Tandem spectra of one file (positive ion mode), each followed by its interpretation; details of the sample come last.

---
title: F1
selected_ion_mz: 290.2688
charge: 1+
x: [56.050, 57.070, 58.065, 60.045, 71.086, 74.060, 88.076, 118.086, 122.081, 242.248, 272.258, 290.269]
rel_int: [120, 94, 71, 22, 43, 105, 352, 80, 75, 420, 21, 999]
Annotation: Ion formula C16H36NO3+; adduct and structure open. (p = 0.99). Retention time: 6.0 min.
Peaks:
  56.050 C3H6N+
  57.070 C4H9+
  58.065 C3H8N+
  60.045 C2H6NO+
  71.086 C5H11+
  74.060 C3H8NO+
  88.076 C4H10NO+
  118.086 C5H12NO2+
  122.081 C4H12NO3+
  242.248 C15H32NO+ loss of CH4O2
  272.258 C16H34NO2+ loss of H2O
  290.269 precursor

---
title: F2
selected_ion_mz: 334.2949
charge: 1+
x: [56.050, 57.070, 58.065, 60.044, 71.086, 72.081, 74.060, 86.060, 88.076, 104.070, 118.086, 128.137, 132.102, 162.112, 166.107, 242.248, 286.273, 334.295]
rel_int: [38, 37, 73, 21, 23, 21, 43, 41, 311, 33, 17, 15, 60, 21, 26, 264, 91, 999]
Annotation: Ion formula C18H40NO4+; adduct and structure open. Class: Organonitrogen compounds. (p = 0.97). Retention time: 6.0 min.
Peaks:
  56.050 C3H6N+
  57.070 C4H9+
  58.065 C3H8N+
  60.044 C2H6NO+
  71.086 C5H11+
  72.081 C4H10N+
  74.060 C3H8NO+
  86.060 C4H8NO+
  88.076 C4H10NO+
  104.070 C4H10NO2+
  118.086 C5H12NO2+
  132.102 C6H14NO2+
  162.112 C7H16NO3+
  166.107 C6H16NO4+
  242.248 C15H32NO+ loss of C3H8O3
  286.273 C17H36NO2+ loss of CH4O2
  334.295 precursor

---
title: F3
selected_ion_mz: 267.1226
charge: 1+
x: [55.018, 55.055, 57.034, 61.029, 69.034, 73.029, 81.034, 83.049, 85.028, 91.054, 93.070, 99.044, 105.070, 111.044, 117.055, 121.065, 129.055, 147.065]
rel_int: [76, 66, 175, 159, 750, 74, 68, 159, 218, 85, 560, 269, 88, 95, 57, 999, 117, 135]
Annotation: Ion formula C14H19O5+; adduct and structure open. (p = 1.00). Retention time: 6.0 min.
Structure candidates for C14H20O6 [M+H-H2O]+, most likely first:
  Cc1ccc(C2OC(CO)C(O)C(C(O)CO)O2)cc1 0.06
  Cc1ccc(C2OCC(O)C(C(O)C(O)CO)O2)cc1 0.06
  none of these 0.88
Peaks:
  55.018 C3H3O+
  55.055 C4H7+
  57.034 C3H5O+
  61.029 C2H5O2+
  69.034 C4H5O+
  73.029 C3H5O2+
  81.034 C5H5O+
  83.049 C5H7O+
  85.028 C4H5O2+
  91.054 C7H7+
  93.070 C7H9+
  99.044 C5H7O2+
  105.070 C8H9+
  111.044 C6H7O2+
  117.055 C5H9O3+
  121.065 C8H9O+
  129.055 C6H9O3+
  147.065 C6H11O4+

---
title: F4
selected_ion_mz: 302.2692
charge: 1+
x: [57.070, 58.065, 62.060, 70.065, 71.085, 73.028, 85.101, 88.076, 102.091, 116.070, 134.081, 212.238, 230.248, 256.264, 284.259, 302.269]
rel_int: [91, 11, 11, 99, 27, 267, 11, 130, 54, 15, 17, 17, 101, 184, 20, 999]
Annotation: Ion C17H36NO3+, likely [M+H]+ of C17H35NO3; structure open. (p = 0.76). Retention time: 6.1 min.
Peaks:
  57.070 C4H9+
  58.065 C3H8N+
  62.060 C2H8NO+
  70.065 C4H8N+
  71.085 C5H11+
  73.028 C3H5O2+
  85.101 C6H13+
  88.076 C4H10NO+
  102.091 C5H12NO+
  116.070 C5H10NO2+
  134.081 C5H12NO3+
  212.238 C14H30N+ loss of C3H6O3
  230.248 C14H32NO+ loss of C3H4O2
  256.264 C16H34NO+ loss of CH2O2
  284.259 C17H34NO2+ loss of H2O
  302.269 precursor

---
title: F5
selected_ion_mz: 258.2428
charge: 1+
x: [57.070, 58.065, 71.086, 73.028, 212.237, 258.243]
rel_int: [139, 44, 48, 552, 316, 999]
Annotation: Ion C15H32NO2+, likely [M+H]+ of C15H31NO2; structure open. Class: Carboxylic acids and derivatives. (p = 0.85). Retention time: 6.1 min.
Peaks:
  57.070 C4H9+
  58.065 C3H8N+
  71.086 C5H11+
  73.028 C3H5O2+
  212.237 C14H30N+ loss of CH2O2
  258.243 precursor

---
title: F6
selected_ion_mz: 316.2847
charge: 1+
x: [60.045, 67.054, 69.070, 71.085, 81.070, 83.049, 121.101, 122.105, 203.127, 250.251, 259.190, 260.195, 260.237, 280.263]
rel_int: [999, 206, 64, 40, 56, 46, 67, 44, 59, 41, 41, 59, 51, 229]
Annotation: Ion formula C18H38NO3+; adduct and structure open. (p = 1.00). Retention time: 6.1 min.
Structure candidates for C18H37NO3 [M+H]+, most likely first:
  Prosopine, CC(O)CCCCCCCCCCC1CCC(O)C(CO)N1 0.11
  none of these 0.89
Peaks:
  60.045 C2H6NO+
  67.054 C5H7+
  69.070 C5H9+
  71.085 C5H11+
  81.070 C6H9+
  83.049 C5H7O+
  121.101 C9H13+
  280.263 C18H34NO+ loss of 2 H2O

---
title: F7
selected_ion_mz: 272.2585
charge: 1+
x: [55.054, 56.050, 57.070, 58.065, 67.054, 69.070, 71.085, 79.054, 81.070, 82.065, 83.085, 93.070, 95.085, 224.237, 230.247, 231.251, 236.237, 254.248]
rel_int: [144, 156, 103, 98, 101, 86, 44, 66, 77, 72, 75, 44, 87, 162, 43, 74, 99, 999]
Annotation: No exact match. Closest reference: SPB 17:1;O2 ([M+H]+ 286.2741), shifted by -14.0157 (-CH2). 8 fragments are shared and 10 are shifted. Ion C16H34NO2+, neutral C16H33NO2. The scaffold is a hypothesis. Retention time: 6.2 min.
Peaks:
  55.054 C4H7+
  56.050 C3H6N+
  57.070 C4H9+
  67.054 C5H7+
  69.070 C5H9+
  71.085 C5H11+
  79.054 C6H7+
  81.070 C6H9+
  82.065 C5H8N+
  83.085 C6H11+
  93.070 C7H9+
  95.085 C7H11+
  224.237 C15H30N+ loss of CH4O2
  236.237 C16H30N+ loss of 2 H2O
  254.248 C16H32NO+ loss of H2O

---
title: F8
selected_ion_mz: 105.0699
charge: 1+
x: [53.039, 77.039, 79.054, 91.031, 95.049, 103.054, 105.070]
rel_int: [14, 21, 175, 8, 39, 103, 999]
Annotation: Ion formula C8H9+; adduct and structure open. (p = 1.00). Retention time: 6.2 min.
Peaks:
  53.039 C4H5+ loss of C4H4
  77.039 C6H5+ loss of C2H4
  79.054 C6H7+ loss of C2H2
  105.070 precursor

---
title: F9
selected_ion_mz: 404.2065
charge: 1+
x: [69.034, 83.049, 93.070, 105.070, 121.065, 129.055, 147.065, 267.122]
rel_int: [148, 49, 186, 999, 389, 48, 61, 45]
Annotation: Ion C22H30NO6+, likely [M+NH4]+ of C22H26O6; structure open. (p = 0.97). Retention time: 6.2 min.
Structure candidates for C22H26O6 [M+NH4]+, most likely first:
  Cc1ccc(C2OC3COC(c4ccc(C)cc4)OC3C(C(O)CO)O2)cc1 0.47
  Cc1ccc(C2OCC(C(O)C(O)C3COC(c4ccc(C)cc4)O3)O2)cc1 0.09
  Cc1ccccc1C1OC2COC(c3ccccc3C)OC2C(C(O)CO)O1 0.04
  Cc1ccc(C2OCC(C3OC(c4ccc(C)cc4)OC3C(O)CO)O2)cc1 0.03
  none of these 0.37
Peaks:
  69.034 C4H5O+
  83.049 C5H7O+
  93.070 C7H9+
  105.070 C8H9+
  121.065 C8H9O+
  129.055 C6H9O3+
  147.065 C6H11O4+
  267.122 C14H19O5+

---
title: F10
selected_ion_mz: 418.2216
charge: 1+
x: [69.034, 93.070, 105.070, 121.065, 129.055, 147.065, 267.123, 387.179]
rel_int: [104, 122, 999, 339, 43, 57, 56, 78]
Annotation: C22H29N5NaO2+ fits the precursor and fragments; [M+Na]+ of C22H29N5O2. Structure not assigned. Retention time: 6.2 min.
Peaks:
  69.034 C4H5O+
  93.070 C7H9+
  105.070 C8H9+
  121.065 C8H9O+
  387.179 C21H24N4NaO2+ loss of CH5N

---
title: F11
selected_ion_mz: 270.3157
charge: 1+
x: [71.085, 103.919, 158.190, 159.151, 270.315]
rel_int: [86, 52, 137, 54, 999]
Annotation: Ion formula C18H40N+; adduct and structure open. Class: Organonitrogen compounds. (p = 1.00). Retention time: 6.5 min.
Peaks:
  71.085 C5H11+
  158.190 C10H24N+
  270.315 precursor

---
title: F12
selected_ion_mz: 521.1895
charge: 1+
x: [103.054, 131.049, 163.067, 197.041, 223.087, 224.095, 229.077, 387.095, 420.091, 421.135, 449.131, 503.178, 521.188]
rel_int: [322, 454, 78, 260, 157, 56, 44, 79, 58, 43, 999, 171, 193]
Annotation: Putatively Tezacaftor (C26H27F3N2O6, [M+H]+): CC(C)(CO)c1cc2cc(NC(=O)C3(c4ccc5c(c4)OC(F)(F)O5)CC3)c(F)cc2n1CC(O)CO Regioisomers cannot be ruled out by MS2. Compound class: Organoheterocyclic compounds > Indoles and derivatives. Retention time: 6.5 min.
Peaks:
  103.054 C8H7+
  131.049 C9H7O+
  163.067 C9H8FN2+
  197.041 C10H7F2O2+ from *C1(c2ccc3c(c2)OC(F)(F)O3)CC1
  449.131 C22H20F3N2O5+ loss of C4H8O
  503.178 C26H26F3N2O5+ loss of H2O
  521.188 precursor

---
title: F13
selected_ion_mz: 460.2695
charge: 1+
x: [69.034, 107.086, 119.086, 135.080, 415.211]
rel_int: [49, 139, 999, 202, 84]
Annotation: Precursor ion composition C26H38NO6+; no structure assigned. Retention time: 6.6 min.
Peaks:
  69.034 C4H5O+
  107.086 C8H11+
  119.086 C9H11+
  135.080 C9H11O+
  415.211 C24H31O6+ loss of C2H7N

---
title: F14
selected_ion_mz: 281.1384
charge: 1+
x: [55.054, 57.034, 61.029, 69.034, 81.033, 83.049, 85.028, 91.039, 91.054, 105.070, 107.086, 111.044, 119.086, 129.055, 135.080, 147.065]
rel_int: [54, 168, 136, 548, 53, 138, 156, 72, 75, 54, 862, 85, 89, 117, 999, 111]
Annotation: Ion formula C15H21O5+; adduct and structure open. (p = 1.00). Retention time: 6.6 min.
Structure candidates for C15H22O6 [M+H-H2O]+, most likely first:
  Cc1ccc(C2OC(CO)C(O)C(C(O)CO)O2)cc1C 0.27
  Cc1ccc(C2OCC(O)C(C(O)C(O)CO)O2)cc1C 0.09
  Cc1ccc(C2OCC(O)C(C(O)C(O)CO)O2)c(C)c1 0.07
  none of these 0.57
Peaks:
  55.054 C4H7+
  57.034 C3H5O+
  61.029 C2H5O2+
  69.034 C4H5O+
  81.033 C5H5O+
  83.049 C5H7O+
  85.028 C4H5O2+
  91.039 C3H7O3+
  91.054 C7H7+
  105.070 C8H9+
  107.086 C8H11+
  111.044 C6H7O2+
  119.086 C9H11+
  129.055 C6H9O3+
  135.080 C9H11O+
  147.065 C6H11O4+

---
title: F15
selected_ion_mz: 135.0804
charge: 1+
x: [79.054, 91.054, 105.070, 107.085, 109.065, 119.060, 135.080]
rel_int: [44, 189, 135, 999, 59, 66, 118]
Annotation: Ion formula C9H11O+; adduct and structure open. Class: Benzene and substituted derivatives. (p = 1.00). Retention time: 6.6 min.
Peaks:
  79.054 C6H7+ loss of C3H4O
  91.054 C7H7+ loss of C2H4O
  105.070 C8H9+ loss of CH2O
  107.085 C8H11+ loss of CO
  109.065 C7H9O+ loss of C2H2
  135.080 precursor

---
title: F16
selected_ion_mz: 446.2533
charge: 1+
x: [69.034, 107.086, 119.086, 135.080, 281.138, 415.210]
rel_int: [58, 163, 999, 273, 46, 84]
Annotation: Ion C25H36NO6+, likely [M+NH4]+ of C25H32O6; structure open. (p = 0.90). Retention time: 6.6 min.
Structure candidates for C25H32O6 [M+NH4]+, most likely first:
  Cc1ccc(C2OC(C(O)CO)C3OC(c4ccc(C)c(C)c4)OC(C)C3O2)cc1C 0.13
  Cc1ccc(C2OC3COC(c4ccc(C(C)C)cc4)OC3C(C(O)CO)O2)cc1C 0.09
  Cc1ccc(C2OCC3OC(c4ccc(C(C)C)cc4)OC(C(O)CO)C3O2)cc1C 0.05
  none of these 0.73
Peaks:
  69.034 C4H5O+
  107.086 C8H11+
  119.086 C9H11+
  135.080 C9H11O+
  281.138 C15H21O5+
  415.210 C24H31O6+ loss of CH5N

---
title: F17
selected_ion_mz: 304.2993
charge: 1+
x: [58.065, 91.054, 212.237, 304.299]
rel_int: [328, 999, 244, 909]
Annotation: Benzododecinium, CCCCCCCCCCCC[N+](C)(C)Cc1ccccc1 or a close isomer (C21H38N, [M]+). Class: Benzene and substituted derivatives. (p = 0.97). Retention time: 6.7 min.
Structure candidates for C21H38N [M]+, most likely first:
  Benzododecinium, CCCCCCCCCCCC[N+](C)(C)Cc1ccccc1 0.97
  none of these 0.03
Peaks:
  58.065 C3H8N+
  91.054 C7H7+
  212.237 C14H30N+ loss of C7H8
  304.299 precursor

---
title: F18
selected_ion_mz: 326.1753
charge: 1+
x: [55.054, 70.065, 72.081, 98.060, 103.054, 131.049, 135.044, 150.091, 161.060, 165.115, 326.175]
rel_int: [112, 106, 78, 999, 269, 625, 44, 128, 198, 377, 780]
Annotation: Ion formula C20H24NO3+; adduct and structure open. Class: Benzodioxoles. (p = 1.00). Retention time: 6.8 min.
Peaks:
  55.054 C4H7+
  70.065 C4H8N+
  72.081 C4H10N+
  98.060 C5H8NO+
  103.054 C8H7+
  131.049 C9H7O+
  135.044 C8H7O2+
  150.091 C9H12NO+
  161.060 C10H9O2+
  165.115 C10H15NO+•
  326.175 precursor

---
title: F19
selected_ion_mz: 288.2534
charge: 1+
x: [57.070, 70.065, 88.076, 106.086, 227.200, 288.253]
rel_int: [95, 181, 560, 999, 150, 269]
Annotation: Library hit: Lauryl diethanolamide; C16H33NO3; [M+H]+; CCCCCCCCCCCC(=O)N(CCO)CCO. Branching and double-bond position are not determined by this spectrum. Retention time: 6.8 min.
Peaks:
  57.070 C4H9+
  70.065 C4H8N+
  88.076 C4H10NO+
  106.086 C4H12NO2+
  227.200 C14H27O2+ loss of C2H7NO
  288.253 precursor

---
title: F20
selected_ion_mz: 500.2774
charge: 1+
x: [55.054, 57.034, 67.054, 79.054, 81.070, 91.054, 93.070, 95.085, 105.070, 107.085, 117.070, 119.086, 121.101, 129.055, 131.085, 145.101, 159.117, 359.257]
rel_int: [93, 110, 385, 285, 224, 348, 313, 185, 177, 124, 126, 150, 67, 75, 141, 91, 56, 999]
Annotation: Fragments are those of a lysophosphatidylethanolamine. Mass fits LPE 20:5, C25H42NO7P, as [M+H]+. Double-bond position and branching are not determined. Retention time: 6.9 min.
Peaks:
  55.054 C4H7+
  57.034 C3H5O+
  67.054 C5H7+
  79.054 C6H7+
  81.070 C6H9+
  91.054 C7H7+
  93.070 C7H9+
  95.085 C7H11+
  105.070 C8H9+
  107.085 C8H11+
  117.070 C9H9+
  119.086 C9H11+
  121.101 C9H13+
  129.055 C6H9O3+
  131.085 C10H11+
  145.101 C11H13+
  159.117 C12H15+
  359.257 C23H35O3+

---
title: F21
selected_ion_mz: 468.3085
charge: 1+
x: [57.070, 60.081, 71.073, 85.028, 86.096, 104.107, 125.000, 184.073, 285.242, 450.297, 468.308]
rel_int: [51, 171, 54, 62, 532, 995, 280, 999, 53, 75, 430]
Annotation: [M+H]+ of LPC 14:0, C22H46NO7P (rule-based lipid annotation). The spectrum gives chain length, not branching or attachment site. Retention time: 6.9 min.
Peaks:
  57.070 C4H9+
  60.081 C3H10N+
  85.028 C4H5O2+
  86.096 C5H12N+
  104.107 C5H14NO+
  125.000 C2H6O4P+
  184.073 C5H15NO4P+
  285.242 C17H33O3+
  450.297 C22H45NO6P+ loss of H2O
  468.308 precursor

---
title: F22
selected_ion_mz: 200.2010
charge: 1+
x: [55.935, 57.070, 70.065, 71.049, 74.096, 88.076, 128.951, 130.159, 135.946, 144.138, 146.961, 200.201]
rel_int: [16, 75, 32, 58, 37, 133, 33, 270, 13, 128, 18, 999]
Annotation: Ion C12H26NO+, likely [M+H]+ of C12H25NO; structure open. (p = 0.99). Retention time: 7.0 min.
Structure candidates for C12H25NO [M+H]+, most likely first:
  N,N-dibutylbutanamide, CCCCN(CCCC)C(=O)CCC 0.47
  none of these 0.53
Peaks:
  57.070 C4H9+
  70.065 C4H8N+
  71.049 C4H7O+
  74.096 C4H12N+
  88.076 C4H10NO+
  130.159 C8H20N+ loss of C4H6O
  144.138 C8H18NO+ loss of C4H8
  200.201 precursor

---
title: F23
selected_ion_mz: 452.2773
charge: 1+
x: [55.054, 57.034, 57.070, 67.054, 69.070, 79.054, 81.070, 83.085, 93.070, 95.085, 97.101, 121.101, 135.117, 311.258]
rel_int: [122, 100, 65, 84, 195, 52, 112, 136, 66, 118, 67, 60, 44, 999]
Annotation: lysophosphatidylethanolamine; LPE 16:1; C21H42NO7P; [M+H]+. The chain is known only by its carbons and double bonds. Retention time: 7.0 min.
Peaks:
  55.054 C4H7+
  57.034 C3H5O+
  57.070 C4H9+
  67.054 C5H7+
  69.070 C5H9+
  79.054 C6H7+
  81.070 C6H9+
  83.085 C6H11+
  93.070 C7H9+
  95.085 C7H11+
  97.101 C7H13+
  121.101 C9H13+
  135.117 C10H15+
  311.258 C19H35O3+

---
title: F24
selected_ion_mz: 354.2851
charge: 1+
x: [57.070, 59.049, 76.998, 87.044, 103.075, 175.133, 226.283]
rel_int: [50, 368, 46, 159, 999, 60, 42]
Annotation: Ion C17H40NO6+, likely [M+NH4]+ of C17H36O6; structure open. Class: Organooxygen compounds. (p = 0.93). Retention time: 7.0 min.
Structure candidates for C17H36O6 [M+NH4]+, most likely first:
  CCCCOCCOCCOCOCCOCCOCCCC 0.42
  none of these 0.58
Peaks:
  57.070 C4H9+
  59.049 C3H7O+
  87.044 C4H7O2+
  103.075 C5H11O2+
  175.133 C9H19O3+

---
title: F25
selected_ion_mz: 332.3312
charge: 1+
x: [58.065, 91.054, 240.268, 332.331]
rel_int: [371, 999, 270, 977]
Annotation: Ion formula C23H42N+; adduct and structure open. (p = 1.00). Retention time: 7.1 min.
Peaks:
  58.065 C3H8N+
  91.054 C7H7+
  240.268 C16H34N+ loss of C7H8
  332.331 precursor

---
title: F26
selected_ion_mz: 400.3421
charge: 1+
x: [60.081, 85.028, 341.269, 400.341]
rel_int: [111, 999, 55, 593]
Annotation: Ion formula C23H46NO4+; adduct and structure open. Class: Fatty Acyls. (p = 1.00). Retention time: 7.1 min.
Peaks:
  60.081 C3H10N+
  85.028 C4H5O2+
  341.269 C20H37O4+ loss of C3H9N
  400.341 precursor

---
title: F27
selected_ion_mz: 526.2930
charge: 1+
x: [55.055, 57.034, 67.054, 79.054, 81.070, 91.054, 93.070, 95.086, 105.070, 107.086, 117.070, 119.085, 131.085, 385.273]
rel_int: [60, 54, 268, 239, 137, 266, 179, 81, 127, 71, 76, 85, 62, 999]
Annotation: Fragments are those of a lysophosphatidylethanolamine. Mass fits LPE 22:6, C27H44NO7P, as [M+H]+. Double-bond position and branching are not determined. Retention time: 7.2 min.
Peaks:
  55.055 C4H7+
  57.034 C3H5O+
  67.054 C5H7+
  79.054 C6H7+
  81.070 C6H9+
  91.054 C7H7+
  93.070 C7H9+
  95.086 C7H11+
  105.070 C8H9+
  107.086 C8H11+
  117.070 C9H9+
  119.085 C9H11+
  131.085 C10H11+
  385.273 C25H37O3+

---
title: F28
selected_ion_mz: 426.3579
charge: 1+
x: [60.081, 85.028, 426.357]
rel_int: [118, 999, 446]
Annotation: Ion formula C25H48NO4+; adduct and structure open. Class: Fatty Acyls. (p = 1.00). Retention time: 7.2 min.
Peaks:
  60.081 C3H10N+
  85.028 C4H5O2+
  426.357 precursor

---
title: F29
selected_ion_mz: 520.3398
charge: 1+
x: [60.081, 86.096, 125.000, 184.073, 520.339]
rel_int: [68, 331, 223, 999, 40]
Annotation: lysophosphatidylcholine; LPC 18:2; C26H50NO7P; [M+H]+. The chain is known only by its carbons and double bonds. Retention time: 7.2 min.
Peaks:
  60.081 C3H10N+
  86.096 C5H12N+
  125.000 C2H6O4P+
  184.073 C5H15NO4P+
  520.339 precursor

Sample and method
Source: Homo sapiens
Instrument: Q Exactive
Sample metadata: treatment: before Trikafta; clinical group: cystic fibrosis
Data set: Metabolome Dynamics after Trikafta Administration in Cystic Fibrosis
